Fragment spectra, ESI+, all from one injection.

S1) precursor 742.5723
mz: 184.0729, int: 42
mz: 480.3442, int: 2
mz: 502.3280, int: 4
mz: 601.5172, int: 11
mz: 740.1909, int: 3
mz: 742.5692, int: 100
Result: Level 3: PC O-34:3 | C42H80NO7P | [M+H]+. Sum composition; the individual chains are not resolved. It comes off at 404 s.
Fragment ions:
- 742.5692 = C42H81NO7P+ (precursor)
- 601.5172 = C39H69O4+
- 502.3280 = C26H49NO6P+
- 480.3442 = C24H51NO6P+
- 184.0729 = C5H15NO4P+

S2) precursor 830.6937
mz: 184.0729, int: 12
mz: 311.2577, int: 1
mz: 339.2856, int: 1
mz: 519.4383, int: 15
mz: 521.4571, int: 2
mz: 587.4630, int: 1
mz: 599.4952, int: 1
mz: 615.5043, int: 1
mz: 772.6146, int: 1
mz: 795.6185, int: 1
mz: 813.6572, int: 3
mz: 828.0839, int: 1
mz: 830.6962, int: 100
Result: Level 3: PC O-40:1 | C48H96NO7P | [M+H]+. Sum composition; the individual chains are not resolved. It comes off at 553 s.
Fragment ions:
- 830.6962 = C48H97NO7P+ (precursor)
- 521.4571 = C33H61O4+
- 311.2577 = C19H35O3+
- 184.0729 = C5H15NO4P+

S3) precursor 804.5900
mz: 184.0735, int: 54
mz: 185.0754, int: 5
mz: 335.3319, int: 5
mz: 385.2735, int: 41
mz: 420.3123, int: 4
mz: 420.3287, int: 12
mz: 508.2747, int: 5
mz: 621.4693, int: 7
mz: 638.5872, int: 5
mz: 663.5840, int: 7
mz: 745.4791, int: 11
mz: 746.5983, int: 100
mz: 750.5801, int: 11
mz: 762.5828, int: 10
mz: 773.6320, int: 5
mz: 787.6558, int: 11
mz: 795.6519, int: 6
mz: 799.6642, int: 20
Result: Ion formula C47H83NO7P+; adduct and structure open. It comes off at 471 s.
Fragment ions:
- 762.5828 = C45H81NO6P+
- 750.5801 = C44H81NO6P+
- 663.5840 = C42H80O3P+
- 638.5872 = C43H76NO2+
- 420.3287 = C29H42NO+
- 420.3123 = C25H42NO4+
- 335.3319 = C23H43O+
- 184.0735 = C5H15NO4P+

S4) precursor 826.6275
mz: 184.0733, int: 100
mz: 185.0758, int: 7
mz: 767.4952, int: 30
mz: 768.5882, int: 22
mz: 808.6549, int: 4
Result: Ion formula C47H89NO8P+; adduct and structure open. It comes off at 459 s.
Fragment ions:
- 768.5882 = C44H83NO7P+
- 184.0733 = C5H15NO4P+

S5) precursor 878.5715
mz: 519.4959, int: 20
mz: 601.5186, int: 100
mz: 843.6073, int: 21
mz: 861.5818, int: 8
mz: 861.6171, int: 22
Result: PI 36:3, C45H81O13P, [M+NH4]+; phosphatidylinositol by its class-specific fragments. It comes off at 324 s.
Fragment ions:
- 601.5186 = C39H69O4+

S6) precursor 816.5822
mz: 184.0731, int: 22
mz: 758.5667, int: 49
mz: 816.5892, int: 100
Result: Ion C48H83NO7P+, likely [M+H]+ of C48H82NO7P; structure open. Class: Glycerophospholipids. It comes off at 400 s.
Fragment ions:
- 816.5892 = C48H83NO7P+ (precursor)
- 758.5667 = C46H79O6P+•
- 184.0731 = C5H15NO4P+

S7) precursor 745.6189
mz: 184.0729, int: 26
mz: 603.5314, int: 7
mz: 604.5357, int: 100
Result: Ion C42H86N2O6P+, likely [M+H]+ of C42H85N2O6P; structure open. It comes off at 424 s.
Fragment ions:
- 184.0729 = C5H15NO4P+

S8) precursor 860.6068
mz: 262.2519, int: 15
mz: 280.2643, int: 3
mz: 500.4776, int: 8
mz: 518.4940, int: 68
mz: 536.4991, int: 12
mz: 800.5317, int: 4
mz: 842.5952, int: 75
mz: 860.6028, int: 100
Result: [M+H]+ of C46H85NO13. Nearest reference: Hex2Cer 18:2;O2/16:0; the fit is partial. Double-bond positions are not determined. It comes off at 325 s.
Fragment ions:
- 860.6028 = C46H86NO13+ (precursor)
- 842.5952 = C46H84NO12+
- 518.4940 = C34H64NO2+
- 280.2643 = C18H34NO+
- 262.2519 = C18H32N+

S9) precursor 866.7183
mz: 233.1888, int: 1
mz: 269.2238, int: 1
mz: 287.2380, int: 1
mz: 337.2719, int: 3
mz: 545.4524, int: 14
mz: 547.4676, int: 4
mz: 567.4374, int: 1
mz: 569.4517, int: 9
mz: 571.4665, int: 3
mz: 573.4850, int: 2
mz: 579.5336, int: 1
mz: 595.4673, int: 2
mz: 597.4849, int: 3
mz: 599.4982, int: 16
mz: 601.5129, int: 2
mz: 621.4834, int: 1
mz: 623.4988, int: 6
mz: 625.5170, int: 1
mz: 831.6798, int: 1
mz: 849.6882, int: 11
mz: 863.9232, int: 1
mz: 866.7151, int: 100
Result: Formula only (level 4): ion C55H96NO6+; adduct uncertain. It comes off at 585 s.
Fragment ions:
- 866.7151 = C55H96NO6+ (precursor)
- 625.5170 = C41H69O4+
- 597.4849 = C39H65O4+
- 579.5336 = C37H71O4+
- 573.4850 = C37H65O4+
- 567.4374 = C37H59O4+
- 337.2719 = C21H37O3+
- 287.2380 = C20H31O+
- 233.1888 = C16H25O+

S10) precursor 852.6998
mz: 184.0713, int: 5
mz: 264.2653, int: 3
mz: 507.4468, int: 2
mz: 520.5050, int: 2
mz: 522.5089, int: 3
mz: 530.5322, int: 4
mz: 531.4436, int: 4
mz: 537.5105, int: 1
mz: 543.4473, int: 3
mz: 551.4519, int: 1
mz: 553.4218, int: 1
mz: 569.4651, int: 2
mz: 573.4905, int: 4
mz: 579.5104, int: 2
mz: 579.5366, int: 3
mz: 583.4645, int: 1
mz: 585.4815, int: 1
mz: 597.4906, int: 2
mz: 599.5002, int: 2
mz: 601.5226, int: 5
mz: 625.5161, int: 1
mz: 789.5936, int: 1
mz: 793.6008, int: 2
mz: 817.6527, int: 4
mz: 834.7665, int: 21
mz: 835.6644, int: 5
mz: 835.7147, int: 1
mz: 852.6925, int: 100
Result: Formula only (level 4): ion C54H94NO6+; adduct uncertain. It comes off at 583 s.
Fragment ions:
- 625.5161 = C41H69O4+
- 599.5002 = C39H67O4+
- 597.4906 = C39H65O4+
- 579.5366 = C37H71O4+
- 579.5104 = C40H67O2+
- 553.4218 = C36H57O4+
- 530.5322 = C36H68NO+

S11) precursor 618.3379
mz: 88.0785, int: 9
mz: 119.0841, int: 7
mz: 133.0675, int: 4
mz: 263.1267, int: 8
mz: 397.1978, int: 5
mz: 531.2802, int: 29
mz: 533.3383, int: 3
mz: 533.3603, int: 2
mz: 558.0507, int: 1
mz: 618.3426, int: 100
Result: No confident match or formula. It comes off at 132 s.

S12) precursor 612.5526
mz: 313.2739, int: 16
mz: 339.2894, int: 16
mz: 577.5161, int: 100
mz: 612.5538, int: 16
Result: Ion C37H74NO5+, likely [M+NH4]+ of C37H70O5; structure open. Class: Glycerolipids. It comes off at 485 s.
Fragment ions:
- 612.5538 = C37H74NO5+ (precursor)
- 577.5161 = C37H69O4+
- 339.2894 = C21H39O3+
- 313.2739 = C19H37O3+

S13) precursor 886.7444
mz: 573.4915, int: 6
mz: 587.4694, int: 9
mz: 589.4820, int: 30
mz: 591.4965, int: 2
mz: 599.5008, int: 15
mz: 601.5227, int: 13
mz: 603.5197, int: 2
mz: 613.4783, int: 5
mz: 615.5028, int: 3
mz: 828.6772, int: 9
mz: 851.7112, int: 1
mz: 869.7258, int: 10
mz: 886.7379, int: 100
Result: Precursor ion composition C55H100NO7+; no structure assigned. It comes off at 551 s.
Fragment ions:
- 869.7258 = C55H97O7+
- 851.7112 = C55H95O6+
- 828.6772 = C51H90NO7+
- 615.5028 = C39H67O5+
- 603.5197 = C35H71O7+
- 601.5227 = C39H69O4+
- 599.5008 = C39H67O4+
- 591.4965 = C37H67O5+
- 589.4820 = C37H65O5+
- 587.4694 = C37H63O5+
- 573.4915 = C37H65O4+

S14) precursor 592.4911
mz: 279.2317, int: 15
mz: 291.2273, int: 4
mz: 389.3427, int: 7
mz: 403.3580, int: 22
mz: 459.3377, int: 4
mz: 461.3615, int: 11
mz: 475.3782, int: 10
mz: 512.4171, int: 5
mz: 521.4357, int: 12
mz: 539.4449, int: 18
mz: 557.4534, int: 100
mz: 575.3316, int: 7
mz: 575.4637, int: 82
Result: Ion C36H66NO5+, likely [M+NH4]+ of C36H62O5; structure open. It comes off at 160 s.
Fragment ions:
- 575.4637 = C36H63O5+
- 557.4534 = C36H61O4+
- 539.4449 = C36H59O3+
- 521.4357 = C36H57O2+
- 475.3782 = C30H51O4+
- 461.3615 = C29H49O4+
- 403.3580 = C27H47O2+
- 389.3427 = C26H45O2+
- 279.2317 = C18H31O2+

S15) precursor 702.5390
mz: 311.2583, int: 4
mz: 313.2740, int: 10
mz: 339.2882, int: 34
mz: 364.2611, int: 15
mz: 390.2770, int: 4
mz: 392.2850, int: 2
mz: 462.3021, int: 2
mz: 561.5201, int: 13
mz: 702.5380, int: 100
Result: [M+H]+ of C39H76NO7P. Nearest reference: PE O-34:2; the fit is partial. It comes off at 437 s.
Fragment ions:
- 702.5380 = C39H77NO7P+ (precursor)
- 390.2770 = C20H41NO4P+
- 364.2611 = C18H39NO4P+
- 339.2882 = C21H39O3+
- 313.2740 = C19H37O3+
- 311.2583 = C19H35O3+

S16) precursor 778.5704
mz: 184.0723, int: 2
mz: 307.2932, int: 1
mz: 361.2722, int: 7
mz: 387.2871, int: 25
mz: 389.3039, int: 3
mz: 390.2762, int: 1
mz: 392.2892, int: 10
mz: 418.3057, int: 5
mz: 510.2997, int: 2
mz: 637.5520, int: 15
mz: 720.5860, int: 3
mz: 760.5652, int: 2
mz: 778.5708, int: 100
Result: Ion formula C45H81NO7P+; adduct and structure open. Class: Glycerophospholipids. It comes off at 447 s.
Fragment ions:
- 778.5708 = C45H81NO7P+ (precursor)
- 760.5652 = C45H79NO6P+
- 510.2997 = C27H45NO6P+
- 418.3057 = C22H45NO4P+
- 390.2762 = C20H41NO4P+
- 389.3039 = C25H41O3+
- 387.2871 = C25H39O3+
- 361.2722 = C23H37O3+
- 184.0723 = C5H15NO4P+

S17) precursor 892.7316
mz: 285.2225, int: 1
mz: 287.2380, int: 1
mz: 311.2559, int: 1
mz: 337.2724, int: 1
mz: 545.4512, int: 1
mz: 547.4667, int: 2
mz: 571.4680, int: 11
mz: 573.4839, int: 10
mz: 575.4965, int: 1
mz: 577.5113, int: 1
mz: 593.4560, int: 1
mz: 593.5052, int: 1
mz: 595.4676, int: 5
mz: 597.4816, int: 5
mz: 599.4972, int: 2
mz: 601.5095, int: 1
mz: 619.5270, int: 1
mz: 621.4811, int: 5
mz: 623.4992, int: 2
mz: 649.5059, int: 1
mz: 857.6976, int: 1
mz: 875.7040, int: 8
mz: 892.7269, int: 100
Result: Level 4: C57H98NO6+. It comes off at 588 s.
Fragment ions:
- 857.6976 = C57H93O5+
- 619.5270 = C39H71O5+
- 593.4560 = C39H61O4+
- 337.2724 = C21H37O3+
- 287.2380 = C20H31O+
- 285.2225 = C20H29O+

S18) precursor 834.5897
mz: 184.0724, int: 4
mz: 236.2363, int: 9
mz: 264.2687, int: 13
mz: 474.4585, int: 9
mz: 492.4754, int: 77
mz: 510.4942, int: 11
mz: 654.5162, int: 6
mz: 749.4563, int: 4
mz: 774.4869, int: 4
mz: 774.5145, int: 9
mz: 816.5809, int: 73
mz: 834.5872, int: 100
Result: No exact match. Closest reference: Hex2Cer 38:1;O2 ([M+H]+ 918.6876), shifted by -84.0939 (-C6H12). So [M+H]+ of C44H83NO13. Likely change: C6H12 fewer (shorter chain). The scaffold is a hypothesis. It comes off at 316 s.
Fragment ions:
- 834.5872 = C44H84NO13+ (precursor)
- 654.5162 = C34H72NO10+
- 264.2687 = C18H34N+
- 236.2363 = C16H30N+

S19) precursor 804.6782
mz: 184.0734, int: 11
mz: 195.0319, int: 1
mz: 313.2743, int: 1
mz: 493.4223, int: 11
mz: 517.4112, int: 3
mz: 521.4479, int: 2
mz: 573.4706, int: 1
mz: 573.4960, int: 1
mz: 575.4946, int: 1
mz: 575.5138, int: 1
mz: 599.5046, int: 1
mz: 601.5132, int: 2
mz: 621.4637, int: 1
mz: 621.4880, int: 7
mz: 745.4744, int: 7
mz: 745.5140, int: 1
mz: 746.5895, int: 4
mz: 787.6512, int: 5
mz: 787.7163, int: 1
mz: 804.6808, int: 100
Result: ether phosphatidylcholine; PC O-38:0; C46H94NO7P; [M+H]+. Sum composition; the individual chains are not resolved. It comes off at 552 s.
Fragment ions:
- 804.6808 = C46H95NO7P+ (precursor)
- 621.4880 = C34H70O7P+
- 575.5138 = C34H72O4P+
- 313.2743 = C19H37O3+
- 184.0734 = C5H15NO4P+

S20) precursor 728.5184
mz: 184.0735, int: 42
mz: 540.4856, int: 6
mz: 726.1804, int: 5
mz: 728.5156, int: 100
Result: Level 3: PC 32:3 | C40H74NO8P | [M+H]+. Only the total of carbons and double bonds is known. It comes off at 323 s.
Fragment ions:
- 728.5156 = C40H75NO8P+ (precursor)
- 184.0735 = C5H15NO4P+

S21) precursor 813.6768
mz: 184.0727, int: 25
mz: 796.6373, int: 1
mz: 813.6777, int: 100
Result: sphingomyelin; SM 42:2;O2; C47H93N2O6P; [M+H]+. Sum composition; the individual chains are not resolved. It comes off at 578 s.
Fragment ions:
- 813.6777 = C47H94N2O6P+ (precursor)
- 184.0727 = C5H15NO4P+

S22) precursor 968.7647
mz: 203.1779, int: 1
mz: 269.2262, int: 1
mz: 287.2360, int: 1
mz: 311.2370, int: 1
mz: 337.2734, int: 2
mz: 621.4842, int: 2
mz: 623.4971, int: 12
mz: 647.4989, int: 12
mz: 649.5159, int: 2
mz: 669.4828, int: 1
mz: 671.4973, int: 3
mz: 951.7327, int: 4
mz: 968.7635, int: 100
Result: Formula only (level 4): ion C63H102NO6+; adduct uncertain. It comes off at 597 s.
Fragment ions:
- 968.7635 = C63H102NO6+ (precursor)
- 649.5159 = C43H69O4+
- 621.4842 = C41H65O4+
- 337.2734 = C21H37O3+
- 311.2370 = C22H31O+
- 287.2360 = C20H31O+
- 269.2262 = C20H29+

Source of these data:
Source: Homo sapiens
Clinical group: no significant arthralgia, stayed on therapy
Material: serum
Method: positive mode
Time: baseline
Treatment: before aromatase inhibitor therapy
Dataset: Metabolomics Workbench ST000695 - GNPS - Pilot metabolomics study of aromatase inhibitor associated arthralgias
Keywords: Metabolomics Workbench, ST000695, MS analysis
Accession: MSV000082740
